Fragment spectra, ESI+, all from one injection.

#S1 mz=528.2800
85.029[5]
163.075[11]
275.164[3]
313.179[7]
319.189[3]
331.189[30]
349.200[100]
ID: Ion C26H42NO10+, likely [M+NH4]+ of C26H38O10; structure open. RT 256 s.
Peaks:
  85.029 C4H5O2+
  163.075 C10H11O2+
  331.189 C20H27O4+
  349.200 C20H29O5+

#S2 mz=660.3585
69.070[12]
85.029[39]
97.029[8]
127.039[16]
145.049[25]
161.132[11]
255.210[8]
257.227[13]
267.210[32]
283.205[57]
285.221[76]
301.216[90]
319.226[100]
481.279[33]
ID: Ion C32H54NO13+, likely [M+NH4]+ of C32H50O13; structure open. RT 261 s.
Peaks:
  69.070 C5H9+
  85.029 C4H5O2+
  97.029 C5H5O2+
  127.039 C6H7O3+
  145.049 C6H9O4+
  161.132 C12H17+
  255.210 C19H27+
  257.227 C19H29+
  267.210 C20H27+
  283.205 C20H27O+
  285.221 C20H29O+
  301.216 C20H29O2+
  319.226 C20H31O3+
  481.279 C26H41O8+

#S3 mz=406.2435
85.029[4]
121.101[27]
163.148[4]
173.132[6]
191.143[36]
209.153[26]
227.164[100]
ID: Ion C19H36NO8+, likely [M+NH4]+ of C19H32O8; structure open. RT 262 s.
Peaks:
  121.101 C9H13+
  173.132 C13H17+
  191.143 C13H19O+
  209.153 C13H21O2+
  227.164 C13H23O3+

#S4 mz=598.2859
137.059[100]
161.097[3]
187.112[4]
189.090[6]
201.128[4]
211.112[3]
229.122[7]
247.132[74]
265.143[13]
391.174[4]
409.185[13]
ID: Ion C29H44NO12+, likely [M+NH4]+ of C29H40O12; structure open. RT 262 s.
Peaks:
  137.059 C8H9O2+
  189.090 C12H13O2+
  229.122 C15H17O2+
  247.132 C15H19O3+
  265.143 C15H21O4+
  391.174 C21H27O7+
  409.185 C21H29O8+

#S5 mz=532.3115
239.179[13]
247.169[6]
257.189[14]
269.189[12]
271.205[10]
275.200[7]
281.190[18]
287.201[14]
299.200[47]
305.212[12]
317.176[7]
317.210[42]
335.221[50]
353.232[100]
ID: Ion C26H46NO10+, likely [M+NH4]+ of C26H42O10; structure open. RT 262 s.
Peaks:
  239.179 C18H23+
  247.169 C16H23O2+
  257.189 C18H25O+
  269.189 C19H25O+
  271.205 C19H27O+
  275.200 C18H27O2+
  281.190 C20H25O+
  287.201 C19H27O2+
  305.212 C19H29O3+
  335.221 C20H31O4+
  353.232 C20H33O5+

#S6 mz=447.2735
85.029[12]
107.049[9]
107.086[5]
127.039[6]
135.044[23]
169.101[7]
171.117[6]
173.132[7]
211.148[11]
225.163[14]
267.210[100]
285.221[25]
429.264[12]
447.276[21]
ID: The ion is C26H39O6+. RT 263 s.
Peaks:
  85.029 C4H5O2+
  107.049 C7H7O+
  107.086 C8H11+
  127.039 C6H7O3+
  135.044 C8H7O2+
  169.101 C13H13+
  171.117 C13H15+
  173.132 C13H17+
  211.148 C16H19+
  225.163 C17H21+
  267.210 C20H27+
  285.221 C20H29O+
  429.264 C26H37O5+ (loss of H2O)
  447.276 precursor

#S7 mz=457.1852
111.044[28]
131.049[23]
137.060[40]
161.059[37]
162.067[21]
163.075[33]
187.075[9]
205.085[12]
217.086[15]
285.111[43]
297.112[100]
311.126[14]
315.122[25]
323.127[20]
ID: The ion is C25H29O8+. RT 270 s.
Peaks:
  111.044 C6H7O2+
  131.049 C9H7O+
  137.060 C8H9O2+
  161.059 C10H9O2+
  162.067 C10H10O2+•
  163.075 C10H11O2+
  187.075 C12H11O2+
  205.085 C12H13O3+
  217.086 C13H13O3+
  285.111 C17H17O4+
  297.112 C18H17O4+
  311.126 C19H19O4+
  315.122 C18H19O5+
  323.127 C20H19O4+

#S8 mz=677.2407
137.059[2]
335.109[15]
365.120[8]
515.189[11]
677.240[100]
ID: The ion is C31H42NaO15+. RT 272 s.
Peaks:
  137.059 C8H9O2+
  335.109 C15H20NaO7+
  365.120 C16H22NaO8+
  515.189 C25H32NaO10+
  677.240 precursor

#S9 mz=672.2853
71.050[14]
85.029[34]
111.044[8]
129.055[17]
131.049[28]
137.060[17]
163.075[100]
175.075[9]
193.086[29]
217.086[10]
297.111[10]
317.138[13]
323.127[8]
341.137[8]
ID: Ion C31H46NO15+, likely [M+NH4]+ of C31H42O15; structure open. RT 272 s.
Peaks:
  71.050 C4H7O+
  85.029 C4H5O2+
  111.044 C6H7O2+
  129.055 C6H9O3+
  131.049 C9H7O+
  137.060 C8H9O2+
  163.075 C10H11O2+
  175.075 C11H11O2+
  193.086 C11H13O3+
  217.086 C13H13O3+
  297.111 C18H17O4+
  317.138 C18H21O5+
  323.127 C20H19O4+
  341.137 C20H21O5+

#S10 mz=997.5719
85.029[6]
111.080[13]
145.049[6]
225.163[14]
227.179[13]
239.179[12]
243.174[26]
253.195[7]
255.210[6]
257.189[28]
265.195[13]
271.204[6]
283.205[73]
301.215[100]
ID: The ion is C52H85O18+. RT 277 s.
Peaks:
  85.029 C4H5O2+
  111.080 C7H11O+
  145.049 C6H9O4+
  225.163 C17H21+
  227.179 C17H23+
  239.179 C18H23+
  243.174 C17H23O+
  253.195 C19H25+
  255.210 C19H27+
  257.189 C18H25O+
  265.195 C20H25+
  271.204 C19H27O+
  283.205 C20H27O+
  301.215 C20H29O2+

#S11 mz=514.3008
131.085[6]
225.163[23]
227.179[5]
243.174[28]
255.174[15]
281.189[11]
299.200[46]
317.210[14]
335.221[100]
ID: The ion is C26H44NO9+. RT 277 s.
Peaks:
  131.085 C10H11+
  225.163 C17H21+
  227.179 C17H23+
  243.174 C17H23O+
  255.174 C18H23O+
  281.189 C20H25O+
  317.210 C20H29O3+
  335.221 C20H31O4+

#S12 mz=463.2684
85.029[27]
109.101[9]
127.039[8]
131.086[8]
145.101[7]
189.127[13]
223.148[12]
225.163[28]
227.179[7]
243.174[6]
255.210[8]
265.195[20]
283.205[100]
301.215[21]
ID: The ion is C26H39O7+. RT 277 s.
Peaks:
  85.029 C4H5O2+
  109.101 C8H13+
  127.039 C6H7O3+
  131.086 C10H11+
  145.101 C11H13+
  189.127 C13H17O+
  223.148 C17H19+
  225.163 C17H21+
  227.179 C17H23+
  243.174 C17H23O+
  255.210 C19H27+
  265.195 C20H25+
  283.205 C20H27O+
  301.215 C20H29O2+

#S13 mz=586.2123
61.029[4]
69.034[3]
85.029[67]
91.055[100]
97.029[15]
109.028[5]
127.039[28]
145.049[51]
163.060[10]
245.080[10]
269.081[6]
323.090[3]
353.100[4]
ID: Ion C26H36NO14+, likely [M+NH4]+ of C26H32O14; structure open. RT 277 s.
Peaks:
  85.029 C4H5O2+
  91.055 C7H7+
  97.029 C5H5O2+
  109.028 C6H5O2+
  127.039 C6H7O3+
  145.049 C6H9O4+
  163.060 C6H11O5+
  245.080 C14H13O4+
  269.081 C16H13O4+

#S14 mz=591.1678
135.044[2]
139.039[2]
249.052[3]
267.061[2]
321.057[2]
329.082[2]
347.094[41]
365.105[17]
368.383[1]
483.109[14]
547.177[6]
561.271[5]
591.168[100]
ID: Ion C26H32NaO14+, likely [M+Na]+ of C26H32O14; structure open. RT 278 s.
Peaks:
  139.039 C7H7O3+
  249.052 C14H10NaO3+
  347.094 C12H20NaO10+
  365.105 C12H22NaO11+
  483.109 C19H24NaO13+
  547.177 C25H32NaO12+ (loss of CO2)
  591.168 precursor
Candidates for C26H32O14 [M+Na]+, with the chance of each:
  O=C(OCc1ccccc1)c1c(O)cccc1OC1OC(COC2OC(CO)C(O)C(O)C2O)C(O)C(O)C1O (in silico): 0.13
  not listed: 0.87

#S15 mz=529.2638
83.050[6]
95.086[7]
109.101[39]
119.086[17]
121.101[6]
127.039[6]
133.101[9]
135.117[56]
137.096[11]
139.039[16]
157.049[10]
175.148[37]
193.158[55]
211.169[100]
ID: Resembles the [M+H]+ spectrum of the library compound (CC1=CC(=O)CC(C)(C)C1CCC(C)OC1OC(COC(=O)c2cc(O)c(O)c(O)c2)C(O)C(O)C1O, m/z 525.2330); the precursor differs by +H4. So [M+H]+ of C26H40O11. Probably four more hydrogens; the site is not known. The formula is firmer than the structure. RT 283 s.
Peaks:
  83.050 C5H7O+
  95.086 C7H11+
  109.101 C8H13+
  119.086 C9H11+
  121.101 C9H13+
  127.039 C6H7O3+
  133.101 C10H13+
  135.117 C10H15+
  137.096 C9H13O+
  157.049 C7H9O4+
  175.148 C13H19+
  193.158 C13H21O+
  211.169 C13H23O2+

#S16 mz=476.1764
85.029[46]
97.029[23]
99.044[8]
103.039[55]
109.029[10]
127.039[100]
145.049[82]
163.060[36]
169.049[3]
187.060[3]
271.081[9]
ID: Ion C20H30NO12+, likely [M+NH4]+ of C20H26O12; structure open. RT 285 s.
Peaks:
  85.029 C4H5O2+
  97.029 C5H5O2+
  99.044 C5H7O2+
  103.039 C4H7O3+
  109.029 C6H5O2+
  127.039 C6H7O3+
  145.049 C6H9O4+
  163.060 C6H11O5+
  271.081 C12H15O7+
Candidates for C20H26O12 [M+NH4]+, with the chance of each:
  COC(=O)c1ccccc1OC1OC(COC(=O)CC(C)(O)CC(=O)O)C(O)C(O)C1O (in silico): 0.11
  COC(=O)c1ccc(OC2OC(COC(=O)CC(C)(O)CC(=O)O)C(O)C(O)C2O)cc1 (in silico): 0.07
  not listed: 0.82

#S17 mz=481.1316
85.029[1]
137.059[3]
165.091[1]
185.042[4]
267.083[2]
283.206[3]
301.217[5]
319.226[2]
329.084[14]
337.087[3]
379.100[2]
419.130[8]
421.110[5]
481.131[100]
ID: Ion C20H26NaO12+, likely [M+Na]+ of C20H26O12; structure open. RT 285 s.
Peaks:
  85.029 C4H5O2+
  137.059 C8H9O2+
  165.091 C10H13O2+
  185.042 C6H10NaO5+
  267.083 C11H16NaO6+
  329.084 C12H18NaO9+
  337.087 C14H18NaO8+
  419.130 C19H24NaO9+ (loss of CH2O3)
  421.110 C18H22NaO10+ (loss of C2H4O2)
  481.131 precursor
Candidates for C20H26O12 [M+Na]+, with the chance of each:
  COC(=O)c1ccc(OC2OC(COC(=O)CC(C)(O)CC(=O)O)C(O)C(O)C2O)cc1 (in silico): 0.09
  COC(=O)c1ccccc1OC1OC(COC(=O)CC(C)(O)CC(=O)O)C(O)C(O)C1O (in silico): 0.05
  not listed: 0.86

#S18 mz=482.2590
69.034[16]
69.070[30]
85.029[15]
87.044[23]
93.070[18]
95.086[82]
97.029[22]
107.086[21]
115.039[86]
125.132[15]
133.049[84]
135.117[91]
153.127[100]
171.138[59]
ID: Level 3: related to the [M+NH4]+ ion of a known compound, CC(O)C=CC1C(C)CC(OC2OC(COC3OCC(O)(CO)C3O)C(O)C(O)C2O)CC1(C)C, with -C3H6 (-42.0470 Da). Likely C21H36O11, observed as [M+NH4]+. Treat the relationship as a lead only. RT 287 s.
Peaks:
  69.034 C4H5O+
  69.070 C5H9+
  85.029 C4H5O2+
  87.044 C4H7O2+
  93.070 C7H9+
  95.086 C7H11+
  97.029 C5H5O2+
  107.086 C8H11+
  115.039 C5H7O3+
  133.049 C5H9O4+
  135.117 C10H15+
  153.127 C10H17O+
  171.138 C10H19O2+

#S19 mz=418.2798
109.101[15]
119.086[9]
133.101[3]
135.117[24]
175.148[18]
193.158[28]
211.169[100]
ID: The ion is C21H40NO7+. RT 288 s.
Peaks:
  109.101 C8H13+
  119.086 C9H11+
  135.117 C10H15+
  175.148 C13H19+
  193.158 C13H21O+
  211.169 C13H23O2+

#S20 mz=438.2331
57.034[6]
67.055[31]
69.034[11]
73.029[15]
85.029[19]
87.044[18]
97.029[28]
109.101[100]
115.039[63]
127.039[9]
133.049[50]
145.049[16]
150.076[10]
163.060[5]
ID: Ion C19H36NO10+, likely [M+NH4]+ of C19H32O10; structure open. Class: Fatty Acyls. RT 288 s.
Peaks:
  57.034 C3H5O+
  67.055 C5H7+
  69.034 C4H5O+
  73.029 C3H5O2+
  85.029 C4H5O2+
  87.044 C4H7O2+
  97.029 C5H5O2+
  109.101 C8H13+
  115.039 C5H7O3+
  127.039 C6H7O3+
  133.049 C5H9O4+
  145.049 C6H9O4+
  150.076 C5H12NO4+
  163.060 C6H11O5+
Candidates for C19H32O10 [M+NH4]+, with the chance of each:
  C=CC(CCC=CC)OC1OC(COC2OCC(O)C(O)C2O)C(O)C(O)C1O (in silico): 0.13
  not listed: 0.87

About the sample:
Organism or sample type: Wollemia nobilis
Instrument: Orbitrap Fusion
Setting: botanical garden, adult live plants
Material: stem
Dataset: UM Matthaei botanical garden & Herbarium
